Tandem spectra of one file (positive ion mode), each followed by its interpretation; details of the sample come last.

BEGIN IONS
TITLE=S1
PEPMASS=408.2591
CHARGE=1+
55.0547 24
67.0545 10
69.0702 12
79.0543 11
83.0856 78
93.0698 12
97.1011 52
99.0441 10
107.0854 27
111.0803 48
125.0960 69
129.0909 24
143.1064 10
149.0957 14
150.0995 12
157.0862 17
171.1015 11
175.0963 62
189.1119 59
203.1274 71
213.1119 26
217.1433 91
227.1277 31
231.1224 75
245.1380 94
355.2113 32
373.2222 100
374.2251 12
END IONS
Ion C19H38NO8+, likely [M+NH4]+ of C19H34O8; structure open. (p = 0.99). It comes off at 248 s.
Annotated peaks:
  m/z 55.0547 C4H7+
  m/z 67.0545 C5H7+
  m/z 69.0702 C5H9+
  m/z 79.0543 C6H7+
  m/z 83.0856 C6H11+
  m/z 93.0698 C7H9+
  m/z 97.1011 C7H13+
  m/z 99.0441 C5H7O2+
  m/z 107.0854 C8H11+
  m/z 111.0803 C7H11O+
  m/z 125.0960 C8H13O+
  m/z 129.0909 C7H13O2+
  m/z 143.1064 C8H15O2+
  m/z 149.0957 C10H13O+
  m/z 157.0862 C8H13O3+
  m/z 171.1015 C9H15O3+
  m/z 175.0963 C8H15O4+
  m/z 189.1119 C9H17O4+
  m/z 203.1274 C10H19O4+
  m/z 213.1119 C11H17O4+
  m/z 217.1433 C11H21O4+
  m/z 231.1224 C11H19O5+
  m/z 245.1380 C12H21O5+
  m/z 355.2113 C19H31O6+ (2 H2O + NH3 lost)
  m/z 373.2222 C19H33O7+ (H2O + NH3 lost)

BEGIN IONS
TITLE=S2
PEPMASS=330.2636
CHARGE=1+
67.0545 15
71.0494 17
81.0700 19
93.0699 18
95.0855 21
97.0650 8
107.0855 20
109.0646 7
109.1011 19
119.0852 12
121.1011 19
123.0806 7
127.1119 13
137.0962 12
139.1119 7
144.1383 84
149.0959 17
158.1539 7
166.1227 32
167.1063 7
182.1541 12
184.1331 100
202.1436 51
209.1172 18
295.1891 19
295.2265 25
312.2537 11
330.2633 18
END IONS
Ion formula C18H36NO4+; adduct and structure open. (p = 0.99). It comes off at 249 s.
Annotated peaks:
  m/z 67.0545 C5H7+
  m/z 71.0494 C4H7O+
  m/z 81.0700 C6H9+
  m/z 93.0699 C7H9+
  m/z 95.0855 C7H11+
  m/z 97.0650 C6H9O+
  m/z 107.0855 C8H11+
  m/z 109.0646 C7H9O+
  m/z 109.1011 C8H13+
  m/z 119.0852 C9H11+
  m/z 121.1011 C9H13+
  m/z 123.0806 C8H11O+
  m/z 127.1119 C8H15O+
  m/z 137.0962 C9H13O+
  m/z 139.1119 C9H15O+
  m/z 144.1383 C8H18NO+
  m/z 149.0959 C10H13O+
  m/z 158.1539 C9H20NO+
  m/z 166.1227 C10H16NO+
  m/z 167.1063 C10H15O2+
  m/z 182.1541 C11H20NO+
  m/z 184.1331 C10H18NO2+
  m/z 202.1436 C10H20NO3+
  m/z 295.2265 C18H31O3+ (H2O + NH3 lost)
  m/z 312.2537 C18H34NO3+ (H2O lost)
  m/z 330.2633 precursor

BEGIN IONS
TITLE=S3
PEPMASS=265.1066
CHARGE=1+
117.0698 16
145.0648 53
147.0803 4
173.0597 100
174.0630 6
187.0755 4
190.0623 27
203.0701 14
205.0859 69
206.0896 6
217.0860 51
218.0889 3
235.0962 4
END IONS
Ion formula C14H17O5+; adduct and structure open. (p = 1.00). It comes off at 230 s.
Annotated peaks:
  m/z 117.0698 C9H9+
  m/z 145.0648 C10H9O+
  m/z 173.0597 C11H9O2+ (C3H8O3 lost)
  m/z 190.0623 C11H10O3+•
  m/z 203.0701 C12H11O3+ (C2H6O2 lost)
  m/z 205.0859 C12H13O3+ (C2H4O2 lost)
  m/z 217.0860 C13H13O3+ (CH4O2 lost)
  m/z 235.0962 C13H15O4+ (CH2O lost)

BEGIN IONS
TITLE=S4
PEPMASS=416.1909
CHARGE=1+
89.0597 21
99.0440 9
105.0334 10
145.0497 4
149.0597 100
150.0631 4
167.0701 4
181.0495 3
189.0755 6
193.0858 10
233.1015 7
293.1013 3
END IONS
Ion C19H30NO9+, likely [M+NH4]+ of C19H26O9; structure open. Class: Benzene and substituted derivatives. (p = 0.98). It comes off at 252 s.
Annotated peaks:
  m/z 89.0597 C4H9O2+
  m/z 99.0440 C5H7O2+
  m/z 105.0334 C7H5O+
  m/z 145.0497 C6H9O4+
  m/z 149.0597 C9H9O2+
  m/z 189.0755 C8H13O5+
  m/z 193.0858 C11H13O3+
  m/z 233.1015 C10H17O6+
Possible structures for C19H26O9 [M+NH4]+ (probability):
  O=C(CCC(=O)OCCOCCOC(=O)c1ccccc1)OCCOCCO (in silico), p=0.21
  something else, p=0.79

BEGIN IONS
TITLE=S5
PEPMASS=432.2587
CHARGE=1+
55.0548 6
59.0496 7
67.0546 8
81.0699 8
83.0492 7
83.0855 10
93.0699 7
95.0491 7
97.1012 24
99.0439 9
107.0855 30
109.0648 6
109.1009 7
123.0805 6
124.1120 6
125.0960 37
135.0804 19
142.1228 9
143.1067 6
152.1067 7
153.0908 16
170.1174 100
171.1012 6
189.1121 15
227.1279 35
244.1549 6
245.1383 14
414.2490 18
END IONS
Ion formula C21H38NO8+; adduct and structure open. (p = 0.93). It comes off at 255 s.
Annotated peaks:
  m/z 55.0548 C4H7+
  m/z 59.0496 C3H7O+
  m/z 67.0546 C5H7+
  m/z 81.0699 C6H9+
  m/z 83.0492 C5H7O+
  m/z 83.0855 C6H11+
  m/z 93.0699 C7H9+
  m/z 95.0491 C6H7O+
  m/z 97.1012 C7H13+
  m/z 99.0439 C5H7O2+
  m/z 107.0855 C8H11+
  m/z 109.0648 C7H9O+
  m/z 109.1009 C8H13+
  m/z 123.0805 C8H11O+
  m/z 124.1120 C8H14N+
  m/z 125.0960 C8H13O+
  m/z 135.0804 C9H11O+
  m/z 142.1228 C8H16NO+
  m/z 143.1067 C8H15O2+
  m/z 152.1067 C9H14NO+
  m/z 153.0908 C9H13O2+
  m/z 170.1174 C9H16NO2+
  m/z 171.1012 C9H15O3+
  m/z 189.1121 C9H17O4+
  m/z 227.1279 C12H19O4+
  m/z 244.1549 C12H22NO4+
  m/z 245.1383 C12H21O5+
  m/z 414.2490 C21H36NO7+ (H2O lost)

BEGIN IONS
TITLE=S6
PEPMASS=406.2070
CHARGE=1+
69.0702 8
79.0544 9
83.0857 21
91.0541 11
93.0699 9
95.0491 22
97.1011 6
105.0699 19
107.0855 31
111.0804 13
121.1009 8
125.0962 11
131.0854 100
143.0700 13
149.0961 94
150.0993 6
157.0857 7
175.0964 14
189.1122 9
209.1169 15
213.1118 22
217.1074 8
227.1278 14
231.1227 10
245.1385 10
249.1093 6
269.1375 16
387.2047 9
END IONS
Ion C18H32NO9+, likely [M+NH4]+ of C18H28O9; structure open. (p = 0.95). It comes off at 245 s.
Annotated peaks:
  m/z 69.0702 C5H9+
  m/z 79.0544 C6H7+
  m/z 83.0857 C6H11+
  m/z 91.0541 C7H7+
  m/z 93.0699 C7H9+
  m/z 95.0491 C6H7O+
  m/z 97.1011 C7H13+
  m/z 105.0699 C8H9+
  m/z 107.0855 C8H11+
  m/z 111.0804 C7H11O+
  m/z 121.1009 C9H13+
  m/z 125.0962 C8H13O+
  m/z 131.0854 C10H11+
  m/z 143.0700 C7H11O3+
  m/z 149.0961 C10H13O+
  m/z 157.0857 C8H13O3+
  m/z 175.0964 C8H15O4+
  m/z 189.1122 C9H17O4+
  m/z 209.1169 C12H17O3+
  m/z 213.1118 C11H17O4+
  m/z 217.1074 C10H17O5+
  m/z 227.1278 C12H19O4+
  m/z 231.1227 C11H19O5+
  m/z 245.1385 C12H21O5+
  m/z 269.1375 C14H21O5+

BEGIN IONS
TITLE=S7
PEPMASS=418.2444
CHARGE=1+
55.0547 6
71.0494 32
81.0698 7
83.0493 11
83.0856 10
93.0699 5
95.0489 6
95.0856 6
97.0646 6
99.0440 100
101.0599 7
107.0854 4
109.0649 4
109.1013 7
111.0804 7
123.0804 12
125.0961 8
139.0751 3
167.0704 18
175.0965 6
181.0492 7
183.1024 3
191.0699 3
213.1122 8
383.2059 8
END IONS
Ion C20H36NO8+, likely [M+NH4]+ of C20H32O8; structure open. (p = 0.93). It comes off at 241 s.
Annotated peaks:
  m/z 55.0547 C4H7+
  m/z 71.0494 C4H7O+
  m/z 81.0698 C6H9+
  m/z 83.0493 C5H7O+
  m/z 83.0856 C6H11+
  m/z 93.0699 C7H9+
  m/z 95.0489 C6H7O+
  m/z 95.0856 C7H11+
  m/z 97.0646 C6H9O+
  m/z 99.0440 C5H7O2+
  m/z 101.0599 C5H9O2+
  m/z 109.1013 C8H13+
  m/z 111.0804 C7H11O+
  m/z 123.0804 C8H11O+
  m/z 125.0961 C8H13O+
  m/z 167.0704 C9H11O3+
  m/z 175.0965 C8H15O4+
  m/z 181.0492 C9H9O4+
  m/z 213.1122 C11H17O4+
  m/z 383.2059 C20H31O7+ (H2O + NH3 lost)

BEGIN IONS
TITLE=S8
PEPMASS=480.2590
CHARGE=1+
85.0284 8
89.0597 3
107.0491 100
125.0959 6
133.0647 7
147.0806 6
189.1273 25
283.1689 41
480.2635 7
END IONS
Level 3: C25H34O8 | [M+NH4]+ | 2-[1,7-bis(4-hydroxyphenyl)heptan-3-yloxy]-6-(hydroxymethyl)oxane-3,4,5-triol or isomer | OCC1OC(OC(CCCCc2ccc(O)cc2)CCc2ccc(O)cc2)C(O)C(O)C1O. (Phenylpropanoids and polyketides / Diarylheptanoids). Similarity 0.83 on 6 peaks. It comes off at 238 s.
Annotated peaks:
  m/z 85.0284 C4H5O2+
  m/z 107.0491 C7H7O+
  m/z 133.0647 C9H9O+
  m/z 147.0806 C10H11O+
  m/z 189.1273 C13H17O+
  m/z 283.1689 C19H23O2+
  m/z 480.2635 precursor

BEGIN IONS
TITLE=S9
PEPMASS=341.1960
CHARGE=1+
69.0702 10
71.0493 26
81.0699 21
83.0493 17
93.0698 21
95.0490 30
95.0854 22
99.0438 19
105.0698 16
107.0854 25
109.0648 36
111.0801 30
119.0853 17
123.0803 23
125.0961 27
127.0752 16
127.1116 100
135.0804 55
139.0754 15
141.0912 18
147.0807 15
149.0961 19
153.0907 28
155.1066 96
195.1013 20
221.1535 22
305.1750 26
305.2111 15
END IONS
Ion formula C18H29O6+; adduct and structure open. (p = 0.98). It comes off at 239 s.
Annotated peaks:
  m/z 69.0702 C5H9+
  m/z 71.0493 C4H7O+
  m/z 81.0699 C6H9+
  m/z 83.0493 C5H7O+
  m/z 93.0698 C7H9+
  m/z 95.0490 C6H7O+
  m/z 95.0854 C7H11+
  m/z 99.0438 C5H7O2+
  m/z 105.0698 C8H9+
  m/z 107.0854 C8H11+
  m/z 109.0648 C7H9O+
  m/z 111.0801 C7H11O+
  m/z 119.0853 C9H11+
  m/z 123.0803 C8H11O+
  m/z 125.0961 C8H13O+
  m/z 127.0752 C7H11O2+
  m/z 127.1116 C8H15O+
  m/z 135.0804 C9H11O+
  m/z 139.0754 C8H11O2+
  m/z 141.0912 C8H13O2+
  m/z 147.0807 C10H11O+
  m/z 149.0961 C10H13O+
  m/z 153.0907 C9H13O2+
  m/z 155.1066 C9H15O2+
  m/z 195.1013 C11H15O3+
  m/z 221.1535 C14H21O2+
  m/z 305.1750 C18H25O4+ (2 H2O lost)

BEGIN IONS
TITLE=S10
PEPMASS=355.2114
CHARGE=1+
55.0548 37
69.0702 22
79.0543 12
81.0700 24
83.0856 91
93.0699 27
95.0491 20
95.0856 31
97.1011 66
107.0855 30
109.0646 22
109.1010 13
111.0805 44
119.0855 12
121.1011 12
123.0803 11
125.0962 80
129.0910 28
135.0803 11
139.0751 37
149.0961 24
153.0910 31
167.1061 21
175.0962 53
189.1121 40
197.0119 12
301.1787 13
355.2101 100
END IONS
Best ion formula, uncertain: C19H31O6+. (p = 0.88). It comes off at 250 s.
Annotated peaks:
  m/z 55.0548 C4H7+
  m/z 69.0702 C5H9+
  m/z 79.0543 C6H7+
  m/z 81.0700 C6H9+
  m/z 83.0856 C6H11+
  m/z 93.0699 C7H9+
  m/z 95.0491 C6H7O+
  m/z 95.0856 C7H11+
  m/z 97.1011 C7H13+
  m/z 107.0855 C8H11+
  m/z 109.0646 C7H9O+
  m/z 109.1010 C8H13+
  m/z 111.0805 C7H11O+
  m/z 119.0855 C9H11+
  m/z 121.1011 C9H13+
  m/z 123.0803 C8H11O+
  m/z 125.0962 C8H13O+
  m/z 129.0910 C7H13O2+
  m/z 135.0803 C9H11O+
  m/z 139.0751 C8H11O2+
  m/z 149.0961 C10H13O+
  m/z 153.0910 C9H13O2+
  m/z 167.1061 C10H15O2+
  m/z 175.0962 C8H15O4+
  m/z 189.1121 C9H17O4+
  m/z 301.1787 C19H25O3+ (3 H2O lost)
  m/z 355.2101 precursor

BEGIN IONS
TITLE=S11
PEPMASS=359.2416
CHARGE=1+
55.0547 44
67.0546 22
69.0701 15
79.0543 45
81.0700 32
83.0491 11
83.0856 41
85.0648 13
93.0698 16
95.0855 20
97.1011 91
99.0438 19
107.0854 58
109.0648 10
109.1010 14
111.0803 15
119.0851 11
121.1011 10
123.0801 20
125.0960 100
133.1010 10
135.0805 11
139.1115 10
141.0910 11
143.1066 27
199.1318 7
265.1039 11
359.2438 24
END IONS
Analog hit: Bonactin | CCC(O)CC1CCC(C(C)C(=O)OC(C)CC2CCC(C(C)C(=O)O)O2)O1 | [M+H]+ | delta -42.0106 | -C2H2O. Likely C19H34O6, observed as [M+H]+. The formula is firmer than the structure. It comes off at 254 s.
Annotated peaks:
  m/z 55.0547 C4H7+
  m/z 67.0546 C5H7+
  m/z 69.0701 C5H9+
  m/z 79.0543 C6H7+
  m/z 81.0700 C6H9+
  m/z 83.0491 C5H7O+
  m/z 83.0856 C6H11+
  m/z 85.0648 C5H9O+
  m/z 93.0698 C7H9+
  m/z 95.0855 C7H11+
  m/z 97.1011 C7H13+
  m/z 99.0438 C5H7O2+
  m/z 107.0854 C8H11+
  m/z 109.0648 C7H9O+
  m/z 111.0803 C7H11O+
  m/z 121.1011 C9H13+
  m/z 123.0801 C8H11O+
  m/z 125.0960 C8H13O+
  m/z 139.1115 C9H15O+
  m/z 143.1066 C8H15O2+
  m/z 199.1318 C11H19O3+
  m/z 359.2438 precursor

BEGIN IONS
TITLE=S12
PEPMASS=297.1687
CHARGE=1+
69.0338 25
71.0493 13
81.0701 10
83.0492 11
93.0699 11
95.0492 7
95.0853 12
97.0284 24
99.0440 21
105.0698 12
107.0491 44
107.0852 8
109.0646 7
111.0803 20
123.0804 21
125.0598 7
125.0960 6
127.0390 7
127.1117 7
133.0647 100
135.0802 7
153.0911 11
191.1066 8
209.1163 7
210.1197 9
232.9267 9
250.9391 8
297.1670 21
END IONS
Ion formula C16H25O5+; adduct and structure open. (p = 0.98). It comes off at 235 s.
Annotated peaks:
  m/z 69.0338 C4H5O+
  m/z 71.0493 C4H7O+
  m/z 81.0701 C6H9+
  m/z 83.0492 C5H7O+
  m/z 93.0699 C7H9+
  m/z 95.0492 C6H7O+
  m/z 95.0853 C7H11+
  m/z 97.0284 C5H5O2+
  m/z 99.0440 C5H7O2+
  m/z 105.0698 C8H9+
  m/z 107.0491 C7H7O+
  m/z 107.0852 C8H11+
  m/z 109.0646 C7H9O+
  m/z 111.0803 C7H11O+
  m/z 123.0804 C8H11O+
  m/z 125.0598 C7H9O2+
  m/z 125.0960 C8H13O+
  m/z 127.0390 C6H7O3+
  m/z 127.1117 C8H15O+
  m/z 133.0647 C9H9O+
  m/z 135.0802 C9H11O+
  m/z 153.0911 C9H13O2+
  m/z 191.1066 C12H15O2+
  m/z 209.1163 C12H17O3+ (C4H8O2 lost)
  m/z 297.1670 precursor

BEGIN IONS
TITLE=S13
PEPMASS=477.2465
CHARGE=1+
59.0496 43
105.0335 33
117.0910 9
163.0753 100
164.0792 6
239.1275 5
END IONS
Ion C26H37O8+, likely [2M+H]+ of C13H18O4; structure open. Class: Benzene and substituted derivatives. Another ion of the same compound would help confirm this. (p = 0.90). It comes off at 257 s.
Annotated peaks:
  m/z 59.0496 C3H7O+
  m/z 105.0335 C7H5O+
  m/z 117.0910 C6H13O2+
  m/z 163.0753 C10H11O2+
  m/z 239.1275 C13H19O4+

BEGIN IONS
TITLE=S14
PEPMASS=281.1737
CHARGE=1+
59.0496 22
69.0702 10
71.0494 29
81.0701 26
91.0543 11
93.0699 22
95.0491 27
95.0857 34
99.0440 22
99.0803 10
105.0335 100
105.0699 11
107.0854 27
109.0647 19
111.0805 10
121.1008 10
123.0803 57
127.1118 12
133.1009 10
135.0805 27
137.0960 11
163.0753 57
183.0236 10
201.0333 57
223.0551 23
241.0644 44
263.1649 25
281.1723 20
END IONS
Ion formula C16H25O4+; adduct and structure open. (p = 0.99). It comes off at 251 s.
Annotated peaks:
  m/z 59.0496 C3H7O+
  m/z 69.0702 C5H9+
  m/z 71.0494 C4H7O+
  m/z 81.0701 C6H9+
  m/z 91.0543 C7H7+
  m/z 93.0699 C7H9+
  m/z 95.0491 C6H7O+
  m/z 95.0857 C7H11+
  m/z 99.0440 C5H7O2+
  m/z 99.0803 C6H11O+
  m/z 105.0335 C7H5O+
  m/z 105.0699 C8H9+
  m/z 107.0854 C8H11+
  m/z 109.0647 C7H9O+
  m/z 111.0805 C7H11O+
  m/z 121.1008 C9H13+
  m/z 123.0803 C8H11O+
  m/z 127.1118 C8H15O+
  m/z 133.1009 C10H13+
  m/z 135.0805 C9H11O+
  m/z 137.0960 C9H13O+
  m/z 163.0753 C10H11O2+
  m/z 263.1649 C16H23O3+ (H2O lost)
  m/z 281.1723 precursor

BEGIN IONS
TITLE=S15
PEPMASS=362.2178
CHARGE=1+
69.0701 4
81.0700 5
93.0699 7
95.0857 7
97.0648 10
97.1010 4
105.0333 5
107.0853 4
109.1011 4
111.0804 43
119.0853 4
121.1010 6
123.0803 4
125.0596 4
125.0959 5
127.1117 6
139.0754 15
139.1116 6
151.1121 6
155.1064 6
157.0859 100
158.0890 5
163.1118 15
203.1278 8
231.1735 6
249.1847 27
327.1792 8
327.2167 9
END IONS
Ion C17H32NO7+, likely [M+NH4]+ of C17H28O7; structure open. (p = 0.96). It comes off at 251 s.
Annotated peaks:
  m/z 69.0701 C5H9+
  m/z 81.0700 C6H9+
  m/z 93.0699 C7H9+
  m/z 95.0857 C7H11+
  m/z 97.0648 C6H9O+
  m/z 105.0333 C7H5O+
  m/z 109.1011 C8H13+
  m/z 111.0804 C7H11O+
  m/z 121.1010 C9H13+
  m/z 125.0596 C7H9O2+
  m/z 125.0959 C8H13O+
  m/z 127.1117 C8H15O+
  m/z 139.0754 C8H11O2+
  m/z 139.1116 C9H15O+
  m/z 151.1121 C10H15O+
  m/z 155.1064 C9H15O2+
  m/z 157.0859 C8H13O3+
  m/z 163.1118 C11H15O+
  m/z 203.1278 C10H19O4+
  m/z 231.1735 C16H23O+
  m/z 249.1847 C16H25O2+
  m/z 327.1792 C17H27O6+ (H2O + NH3 lost)
Possible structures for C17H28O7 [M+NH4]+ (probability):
  Monic acid A, CC(=CC(=O)O)CC1OCC(CC2OC2C(C)C(C)O)C(O)C1O, p=0.28
  something else, p=0.72

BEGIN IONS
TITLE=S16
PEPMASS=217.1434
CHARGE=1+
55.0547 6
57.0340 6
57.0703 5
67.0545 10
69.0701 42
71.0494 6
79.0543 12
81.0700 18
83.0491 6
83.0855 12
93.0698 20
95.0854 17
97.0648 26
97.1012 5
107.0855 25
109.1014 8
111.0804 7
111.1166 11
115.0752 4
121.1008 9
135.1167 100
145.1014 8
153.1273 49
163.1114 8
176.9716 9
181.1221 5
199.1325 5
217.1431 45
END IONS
Ion formula C11H21O4+; adduct and structure open. (p = 1.00). It comes off at 249 s.
Annotated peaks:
  m/z 55.0547 C4H7+
  m/z 57.0340 C3H5O+
  m/z 57.0703 C4H9+
  m/z 67.0545 C5H7+
  m/z 69.0701 C5H9+
  m/z 71.0494 C4H7O+
  m/z 79.0543 C6H7+
  m/z 81.0700 C6H9+
  m/z 83.0491 C5H7O+
  m/z 83.0855 C6H11+
  m/z 93.0698 C7H9+
  m/z 95.0854 C7H11+
  m/z 97.0648 C6H9O+
  m/z 97.1012 C7H13+
  m/z 107.0855 C8H11+
  m/z 109.1014 C8H13+
  m/z 111.0804 C7H11O+
  m/z 111.1166 C8H15+
  m/z 115.0752 C6H11O2+
  m/z 121.1008 C9H13+ (C2H8O4 lost)
  m/z 135.1167 C10H15+ (CH6O4 lost)
  m/z 145.1014 C11H13+ (H8O4 lost)
  m/z 153.1273 C10H17O+ (CH2O2 + H2O lost)
  m/z 163.1114 C11H15O+ (3 H2O lost)
  m/z 181.1221 C11H17O2+ (2 H2O lost)
  m/z 199.1325 C11H19O3+ (H2O lost)
  m/z 217.1431 precursor

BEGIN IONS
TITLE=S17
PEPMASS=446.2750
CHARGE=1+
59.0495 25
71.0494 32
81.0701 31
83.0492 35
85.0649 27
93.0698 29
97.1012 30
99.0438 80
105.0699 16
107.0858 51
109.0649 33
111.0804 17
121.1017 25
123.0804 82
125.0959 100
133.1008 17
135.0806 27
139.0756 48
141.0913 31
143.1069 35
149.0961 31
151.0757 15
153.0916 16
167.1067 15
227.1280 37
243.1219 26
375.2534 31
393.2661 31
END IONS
Ion C22H40NO8+, likely [M+NH4]+ of C22H36O8; structure open. (p = 0.92). It comes off at 242 s.
Annotated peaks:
  m/z 59.0495 C3H7O+
  m/z 71.0494 C4H7O+
  m/z 81.0701 C6H9+
  m/z 83.0492 C5H7O+
  m/z 85.0649 C5H9O+
  m/z 93.0698 C7H9+
  m/z 97.1012 C7H13+
  m/z 99.0438 C5H7O2+
  m/z 105.0699 C8H9+
  m/z 107.0858 C8H11+
  m/z 109.0649 C7H9O+
  m/z 111.0804 C7H11O+
  m/z 121.1017 C9H13+
  m/z 123.0804 C8H11O+
  m/z 125.0959 C8H13O+
  m/z 133.1008 C10H13+
  m/z 135.0806 C9H11O+
  m/z 139.0756 C8H11O2+
  m/z 141.0913 C8H13O2+
  m/z 143.1069 C8H15O2+
  m/z 149.0961 C10H13O+
  m/z 151.0757 C9H11O2+
  m/z 153.0916 C9H13O2+
  m/z 167.1067 C10H15O2+
  m/z 227.1280 C12H19O4+
  m/z 243.1219 C12H19O5+
Possible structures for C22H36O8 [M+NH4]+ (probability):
  CC1(C)OCC(C2OC(C)(C)OC2C=CC2OC(C)(C)OC2C2COC(C)(C)O2)O1, p=0.07
  CCOC(=O)CC1OC2CC3OC4COC(C)(C)OC4CCC3OC2(C)CC1(C)O, p=0.05
  something else, p=0.88

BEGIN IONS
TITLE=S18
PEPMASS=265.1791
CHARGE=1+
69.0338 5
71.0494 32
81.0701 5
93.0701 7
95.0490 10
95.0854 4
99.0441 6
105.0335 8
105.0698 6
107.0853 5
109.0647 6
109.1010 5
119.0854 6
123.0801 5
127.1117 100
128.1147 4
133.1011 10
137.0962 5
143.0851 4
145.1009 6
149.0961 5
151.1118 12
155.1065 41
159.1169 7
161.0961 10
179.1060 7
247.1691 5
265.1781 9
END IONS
Ion formula C16H25O3+; adduct and structure open. (p = 0.98). It comes off at 247 s.
Annotated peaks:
  m/z 69.0338 C4H5O+
  m/z 71.0494 C4H7O+
  m/z 81.0701 C6H9+
  m/z 93.0701 C7H9+
  m/z 95.0490 C6H7O+
  m/z 95.0854 C7H11+
  m/z 99.0441 C5H7O2+
  m/z 105.0335 C7H5O+
  m/z 105.0698 C8H9+
  m/z 107.0853 C8H11+
  m/z 109.0647 C7H9O+
  m/z 109.1010 C8H13+
  m/z 119.0854 C9H11+
  m/z 123.0801 C8H11O+
  m/z 127.1117 C8H15O+
  m/z 133.1011 C10H13+
  m/z 137.0962 C9H13O+
  m/z 143.0851 C11H11+
  m/z 145.1009 C11H13+
  m/z 149.0961 C10H13O+
  m/z 151.1118 C10H15O+
  m/z 155.1065 C9H15O2+
  m/z 159.1169 C12H15+
  m/z 161.0961 C11H13O+
  m/z 179.1060 C11H15O2+ (C5H10O lost)
  m/z 247.1691 C16H23O2+ (H2O lost)
  m/z 265.1781 precursor

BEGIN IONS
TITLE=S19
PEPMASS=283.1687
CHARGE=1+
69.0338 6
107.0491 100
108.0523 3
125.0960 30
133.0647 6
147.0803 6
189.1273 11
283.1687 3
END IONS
Ion formula C19H23O2+; adduct and structure open. (p = 1.00). It comes off at 231 s.
Annotated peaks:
  m/z 69.0338 C4H5O+
  m/z 107.0491 C7H7O+
  m/z 125.0960 C8H13O+
  m/z 133.0647 C9H9O+
  m/z 147.0803 C10H11O+
  m/z 189.1273 C13H17O+ (C6H6O lost)
  m/z 283.1687 precursor

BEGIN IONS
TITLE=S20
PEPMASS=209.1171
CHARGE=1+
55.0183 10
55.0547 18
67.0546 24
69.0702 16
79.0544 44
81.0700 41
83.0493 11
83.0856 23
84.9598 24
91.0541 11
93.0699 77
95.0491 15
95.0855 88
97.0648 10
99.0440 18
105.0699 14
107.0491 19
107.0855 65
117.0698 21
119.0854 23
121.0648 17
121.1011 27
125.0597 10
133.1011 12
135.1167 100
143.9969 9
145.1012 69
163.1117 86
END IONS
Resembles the [M+H]+ spectrum of Dihydroactinidiolide (CC1(C)CCCC2(C)OC(=O)C=C12, m/z 181.1223); the precursor differs by +CO. So [M+H]+ of C12H16O3. Treat the relationship as a lead only. It comes off at 233 s.
Annotated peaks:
  m/z 55.0183 C3H3O+
  m/z 55.0547 C4H7+
  m/z 67.0546 C5H7+
  m/z 69.0702 C5H9+
  m/z 79.0544 C6H7+
  m/z 81.0700 C6H9+
  m/z 83.0493 C5H7O+
  m/z 91.0541 C7H7+
  m/z 93.0699 C7H9+
  m/z 95.0491 C6H7O+
  m/z 95.0855 C7H11+
  m/z 97.0648 C6H9O+
  m/z 105.0699 C8H9+
  m/z 107.0491 C7H7O+
  m/z 107.0855 C8H11+
  m/z 117.0698 C9H9+ (C3H8O3 lost)
  m/z 119.0854 C9H11+ (C3H6O3 lost)
  m/z 121.0648 C8H9O+ (C4H8O2 lost)
  m/z 121.1011 C9H13+ (C3H4O3 lost)
  m/z 125.0597 C7H9O2+ (C5H8O lost)
  m/z 135.1167 C10H15+ (C2H2O3 lost)
  m/z 145.1012 C11H13+ (CH2O2 + H2O lost)
  m/z 163.1117 C11H15O+ (CH2O2 lost)

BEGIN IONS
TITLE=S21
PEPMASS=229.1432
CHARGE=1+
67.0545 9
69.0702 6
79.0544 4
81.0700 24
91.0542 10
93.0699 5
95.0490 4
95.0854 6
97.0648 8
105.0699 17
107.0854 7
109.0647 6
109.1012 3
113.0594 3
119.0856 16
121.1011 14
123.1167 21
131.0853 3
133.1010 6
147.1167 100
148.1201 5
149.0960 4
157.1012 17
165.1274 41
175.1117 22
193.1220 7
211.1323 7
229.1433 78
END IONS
C12H20O4, seen as [M+H]+: FA 12:2;O2. Belongs to fatty acid. It comes off at 242 s.
Annotated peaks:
  m/z 67.0545 C5H7+
  m/z 69.0702 C5H9+
  m/z 79.0544 C6H7+
  m/z 81.0700 C6H9+
  m/z 91.0542 C7H7+
  m/z 93.0699 C7H9+
  m/z 95.0490 C6H7O+
  m/z 95.0854 C7H11+
  m/z 97.0648 C6H9O+
  m/z 105.0699 C8H9+
  m/z 107.0854 C8H11+
  m/z 109.0647 C7H9O+
  m/z 109.1012 C8H13+
  m/z 113.0594 C6H9O2+
  m/z 119.0856 C9H11+
  m/z 121.1011 C9H13+
  m/z 123.1167 C9H15+
  m/z 133.1010 C10H13+ (C2H8O4 lost)
  m/z 147.1167 C11H15+ (CH6O4 lost)
  m/z 157.1012 C12H13+ (H8O4 lost)
  m/z 165.1274 C11H17O+ (CH2O2 + H2O lost)
  m/z 175.1117 C12H15O+ (3 H2O lost)
  m/z 193.1220 C12H17O2+ (2 H2O lost)
  m/z 229.1433 precursor

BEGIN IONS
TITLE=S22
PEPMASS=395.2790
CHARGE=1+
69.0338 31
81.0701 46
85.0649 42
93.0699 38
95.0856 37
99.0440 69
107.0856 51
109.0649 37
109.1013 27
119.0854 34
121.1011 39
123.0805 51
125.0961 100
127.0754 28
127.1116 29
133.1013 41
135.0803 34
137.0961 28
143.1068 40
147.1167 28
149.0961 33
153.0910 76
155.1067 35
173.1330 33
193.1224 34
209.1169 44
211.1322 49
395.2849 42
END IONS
Best ion formula, uncertain: C23H39O5+. (p = 0.77). It comes off at 255 s.
Annotated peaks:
  m/z 69.0338 C4H5O+
  m/z 81.0701 C6H9+
  m/z 85.0649 C5H9O+
  m/z 93.0699 C7H9+
  m/z 95.0856 C7H11+
  m/z 99.0440 C5H7O2+
  m/z 107.0856 C8H11+
  m/z 109.0649 C7H9O+
  m/z 109.1013 C8H13+
  m/z 119.0854 C9H11+
  m/z 121.1011 C9H13+
  m/z 123.0805 C8H11O+
  m/z 125.0961 C8H13O+
  m/z 127.0754 C7H11O2+
  m/z 127.1116 C8H15O+
  m/z 133.1013 C10H13+
  m/z 135.0803 C9H11O+
  m/z 137.0961 C9H13O+
  m/z 143.1068 C8H15O2+
  m/z 147.1167 C11H15+
  m/z 149.0961 C10H13O+
  m/z 153.0910 C9H13O2+
  m/z 155.1067 C9H15O2+
  m/z 173.1330 C13H17+
  m/z 193.1224 C12H17O2+
  m/z 209.1169 C12H17O3+
  m/z 211.1322 C12H19O3+

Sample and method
Acquired on: Q Exactive
Sample: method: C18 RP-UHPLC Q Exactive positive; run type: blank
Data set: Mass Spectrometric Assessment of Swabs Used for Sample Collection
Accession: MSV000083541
